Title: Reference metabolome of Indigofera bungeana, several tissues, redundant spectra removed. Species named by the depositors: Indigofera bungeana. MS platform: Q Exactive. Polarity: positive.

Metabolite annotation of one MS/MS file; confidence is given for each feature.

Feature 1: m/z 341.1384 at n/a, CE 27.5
> 60 % | 137.0598 [C8H9O2+]
25–60 % | 291.1017 [C19H15O3+ (loss of CH6O2)] / 271.0963 [C16H15O4+ (loss of C4H6O)] / 187.0754 [C12H11O2+ (loss of C8H10O3)] / 341.1379 [C20H21O5+ (precursor)] / 323.1277 [C20H19O4+ (loss of H2O)] / 175.0755 [C11H11O2+ (loss of C9H10O3)]
5–25 % | 248.0830 [C17H12O2+•] / 211.0757 [C14H11O2+ (loss of C6H10O3)] / 270.0886 [C16H14O4+•] / 263.1068 [C18H15O2+ (loss of C2H6O3)] / 81.0706 [C6H9+] / 203.0854 [C16H11+ (loss of C4H10O5)] / 227.0708 [C14H11O3+ (loss of C6H10O2)] / 240.0774 [C15H12O3+•] / 231.0802 [C17H11O+ (loss of C3H10O4)] / 239.0704 [C15H11O3+ (loss of C5H10O2)] / 129.0701 [C10H9+]
-> Composition C20H21O5+; not identified further.

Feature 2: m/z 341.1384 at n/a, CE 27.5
> 60 % | 137.0597 [C8H9O2+]
25–60 % | 291.1015 [C19H15O3+ (loss of CH6O2)] / 271.0964 [C16H15O4+ (loss of C4H6O)] / 323.1276 [C20H19O4+ (loss of H2O)] / 187.0754 [C12H11O2+ (loss of C8H10O3)] / 248.0832 [C17H12O2+•]
5–25 % | 341.1379 [C20H21O5+ (precursor)] / 211.0754 [C14H11O2+ (loss of C6H10O3)] / 270.0887 [C16H14O4+•] / 263.1068 [C18H15O2+ (loss of C2H6O3)] / 175.0756 [C11H11O2+ (loss of C9H10O3)] / 239.0702 [C15H11O3+ (loss of C5H10O2)] / 240.0778 [C15H12O3+•] / 231.0804 [C17H11O+ (loss of C3H10O4)] / 203.0858 [C16H11+ (loss of C4H10O5)] / 227.0701 [C14H11O3+ (loss of C6H10O2)] / 283.0966 [C17H15O4+ (loss of C3H6O)] / 189.0908 [C12H13O2+ (loss of C8H8O3)]
-> Composition C20H21O5+; not identified further.

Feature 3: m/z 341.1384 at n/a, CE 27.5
> 60 % | 137.0597 [C8H9O2+] / 309.1117 [C19H17O4+ (loss of CH4O)] / 187.0755 [C12H11O2+ (loss of C8H10O3)] / 341.1375 [C20H21O5+ (precursor)] / 281.1175 [C18H17O3+ (loss of C2H4O2)]
25–60 % | 161.0595 [C10H9O2+ (loss of C10H12O3)] / 167.0708 [C9H11O3+ (loss of C11H10O2)] / 175.0753 [C11H11O2+ (loss of C9H10O3)] / 249.0910 [C17H13O2+ (loss of C3H8O3)] / 129.0701 [C10H9+] / 159.0805 [C11H11O+ (loss of C9H10O4)] / 221.0963 [C16H13O+ (loss of C4H8O4)] / 107.0495 [C7H7O+]
5–25 % | 234.0672 [C16H10O2+•] / 277.0860 [C18H13O3+ (loss of C2H8O2)] / 105.0704 [C8H9+] / 251.0698 [C16H11O3+ (loss of C4H10O2)] / 206.0727 [C15H10O+•]
-> Composition C20H21O5+; not identified further.

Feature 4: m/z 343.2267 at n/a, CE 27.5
> 60 % | 145.1013 [C11H13+ (loss of C11H18O3)] / 95.0861 [C7H11+] / 105.0703 [C8H9+] / 93.0704 [C7H9+] / 107.0859 [C8H11+] / 95.0496 [C6H7O+] / 163.1119 [C11H15O+ (loss of C11H16O2)] / 343.2269 [C22H31O3+ (precursor)]
25–60 % | 151.0753 [C9H11O2+ (loss of C13H20O)] / 91.0546 [C7H7+] / 117.0703 [C9H9+] / 81.0706 [C6H9+] / 119.0857 [C9H11+] / 221.1539 [C14H21O2+ (loss of C8H10O)] / 71.0500 [C4H7O+] / 135.0806 [C9H11O+] / 165.0910 [C10H13O2+ (loss of C12H18O)] / 67.0550 [C5H7+]
-> Composition C22H31O3+; not identified further.

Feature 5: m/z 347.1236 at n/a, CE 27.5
> 60 % | 347.1230 [C17H19N2O6+ (precursor)] / 329.1129 [C17H17N2O5+ (loss of H2O)]
25–60 % | 311.1021 [C17H15N2O4+ (loss of 2 H2O)]
5–25 % | 283.1071 [C16H15N2O3+ (loss of CH2O2 + H2O)] / 255.0767 [C14H11N2O3+ (loss of C3H8O3)] / 227.0825 [C13H11N2O2+ (loss of C4H8O4)] / 269.0918 [C15H13N2O3+ (loss of C2H6O3)] / 241.0966 [C14H13N2O2+ (loss of C3H6O4)] / 255.1125 [C15H15N2O2+ (loss of C2H4O4)] / 273.0866 [C14H13N2O4+ (loss of C3H6O2)] / 165.0548 [C9H9O3+ (loss of C8H10N2O3)] / 137.0595 [C8H9O2+] / 293.0914 [C17H13N2O3+ (loss of 3 H2O)] / 213.1027 [C13H13N2O+ (loss of C4H6O5)] / 213.0656 [C12H9N2O2+ (loss of C5H10O4)] / 265.0973 [C16H13N2O2+ (loss of CH6O4)]
≤ 5 % | 231.0767 [C12H11N2O3+ (loss of C5H8O3)] / 199.0865 [C12H11N2O+ (loss of C5H8O5)]
-> Likely formula C17H18N2O6 ([M+H]+, ion C17H19N2O6+).
Chance of each structure for C17H18N2O6 [M+H]+: O=Cc1cc(CCC(=O)O)c(Cc2[nH]c(C=O)cc2CCC(=O)O)[nH]1 20%; not listed 80%

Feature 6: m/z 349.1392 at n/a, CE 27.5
> 60 % | 157.0761 [C10H9N2+ (loss of C7H12O6)] / 130.0652 [C9H8N+]
25–60 % | 175.0867 [C10H11N2O+ (loss of C7H10O5)] / 203.0817 [C11H11N2O2+ (loss of C6H10O4)] / 158.0601 [C10H8NO+ (loss of C7H13NO5)]
5–25 % | 221.0920 [C11H13N2O3+ (loss of C6H8O3)] / 132.0445 [C8H6NO+] / 159.0917 [C10H11N2+ (loss of C7H10O6)] / 101.0601 [C5H9O2+] / 55.0551 [C4H7+] / 83.0498 [C5H7O+] / 111.0443 [C6H7O2+] / 185.0710 [C11H9N2O+ (loss of C6H12O5)] / 267.1139 [C16H15N2O2+ (loss of CH6O4)] / 331.1284 [C17H19N2O5+ (loss of H2O)] / 313.1178 [C17H17N2O4+ (loss of 2 H2O)] / 129.0546 [C6H9O3+] / 132.0806 [C9H10N+]
-> Likely formula C17H20N2O6 ([M+H]+, ion C17H21N2O6+).

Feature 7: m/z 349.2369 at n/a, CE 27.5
> 60 % | 79.0549 [C6H7+] / 105.0703 [C8H9+] / 81.0706 [C6H9+] / 91.0548 [C7H7+] / 107.0859 [C8H11+] / 93.0704 [C7H9+] / 67.0551 [C5H7+] / 145.1012 [C11H13+]
25–60 % | 275.2004 [C18H27O2+ (loss of C3H6O2)] / 119.0858 [C9H11+] / 55.0551 [C4H7+] / 349.2371 [C21H33O4+ (precursor)] / 95.0860 [C7H11+] / 69.0707 [C5H9+] / 133.1014 [C10H13+] / 131.0857 [C10H11+] / 257.1899 [C18H25O+ (loss of C3H8O3)] / 147.1167 [C11H15+]
-> Composition C21H33O4+; not identified further.

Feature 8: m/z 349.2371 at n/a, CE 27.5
> 60 % | 79.0549 [C6H7+] / 91.0548 [C7H7+] / 105.0703 [C8H9+] / 67.0551 [C5H7+] / 81.0706 [C6H9+] / 107.0860 [C8H11+] / 93.0705 [C7H9+] / 275.2004 [C18H27O2+ (loss of C3H6O2)] / 349.2379 [C21H33O4+ (precursor)] / 145.1012 [C11H13+]
25–60 % | 119.0859 [C9H11+] / 133.1013 [C10H13+] / 55.0551 [C4H7+] / 69.0707 [C5H9+] / 95.0860 [C7H11+] / 131.0856 [C10H11+] / 147.1170 [C11H15+] / 257.1904 [C18H25O+ (loss of C3H8O3)]
-> Composition C21H33O4+; not identified further.

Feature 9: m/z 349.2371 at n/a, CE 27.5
> 60 % | 105.0703 [C8H9+] / 81.0705 [C6H9+] / 91.0548 [C7H7+] / 79.0549 [C6H7+] / 67.0550 [C5H7+] / 145.1012 [C11H13+] / 349.2371 [C21H33O4+ (precursor)] / 93.0704 [C7H9+] / 119.0858 [C9H11+]
25–60 % | 107.0859 [C8H11+] / 131.0855 [C10H11+] / 275.2009 [C18H27O2+ (loss of C3H6O2)] / 257.1901 [C18H25O+ (loss of C3H8O3)] / 133.1014 [C10H13+] / 95.0860 [C7H11+] / 147.1169 [C11H15+] / 159.1167 [C12H15+ (loss of C9H18O4)] / 117.0701 [C9H9+]
-> Composition C21H33O4+; not identified further.

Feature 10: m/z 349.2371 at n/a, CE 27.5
> 60 % | 105.0703 [C8H9+] / 81.0706 [C6H9+] / 67.0550 [C5H7+] / 91.0548 [C7H7+] / 79.0549 [C6H7+] / 93.0704 [C7H9+] / 119.0858 [C9H11+] / 95.0860 [C7H11+]
25–60 % | 133.1013 [C10H13+] / 275.2008 [C18H27O2+ (loss of C3H6O2)] / 69.0707 [C5H9+] / 107.0859 [C8H11+] / 131.0855 [C10H11+] / 55.0551 [C4H7+] / 349.2372 [C21H33O4+ (precursor)] / 285.1011 / 145.1013 [C11H13+] / 107.0497 [C7H7O+]
-> Composition C21H33O4+; not identified further.
Chance of each structure for C21H34O5 [M+H-H2O]+: CCC=CCC1C(=O)C=CC1CCCCCCCC(=O)OCC(O)CO 38%; not listed 62%

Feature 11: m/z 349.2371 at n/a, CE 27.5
> 60 % | 81.0706 [C6H9+] / 91.0548 [C7H7+] / 105.0703 [C8H9+] / 67.0551 [C5H7+] / 69.0707 [C5H9+] / 79.0549 [C6H7+] / 93.0704 [C7H9+] / 133.1013 [C10H13+] / 95.0861 [C7H11+]
25–60 % | 119.0859 [C9H11+] / 275.2008 [C18H27O2+ (loss of C3H6O2)] / 107.0495 [C7H7O+] / 81.0342 [C5H5O+] / 97.0654 [C6H9O+] / 131.0857 [C10H11+] / 107.0860 [C8H11+] / 179.1433 [C12H19O+ (loss of C9H14O3)] / 145.1012 [C11H13+]
-> Composition C21H33O4+; not identified further.
Chance of each structure for C21H34O5 [M+H-H2O]+: CCC=CCC1C(=O)C=CC1CCCCCCCC(=O)OCC(O)CO 38%; not listed 62%

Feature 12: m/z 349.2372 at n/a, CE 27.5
> 60 % | 105.0702 [C8H9+] / 81.0706 [C6H9+] / 91.0548 [C7H7+] / 67.0550 [C5H7+] / 79.0549 [C6H7+] / 93.0704 [C7H9+] / 69.0707 [C5H9+] / 133.1013 [C10H13+] / 95.0860 [C7H11+] / 119.0858 [C9H11+]
25–60 % | 107.0495 [C7H7O+] / 275.2005 [C18H27O2+ (loss of C3H6O2)] / 81.0342 [C5H5O+] / 107.0860 [C8H11+] / 131.0855 [C10H11+] / 349.2379 [C21H33O4+ (precursor)] / 95.0496 [C6H7O+] / 145.1012 [C11H13+]
-> Composition C21H33O4+; not identified further.
Chance of each structure for C21H34O5 [M+H-H2O]+: CCC=CCC1C(=O)C=CC1CCCCCCCC(=O)OCC(O)CO 38%; not listed 62%
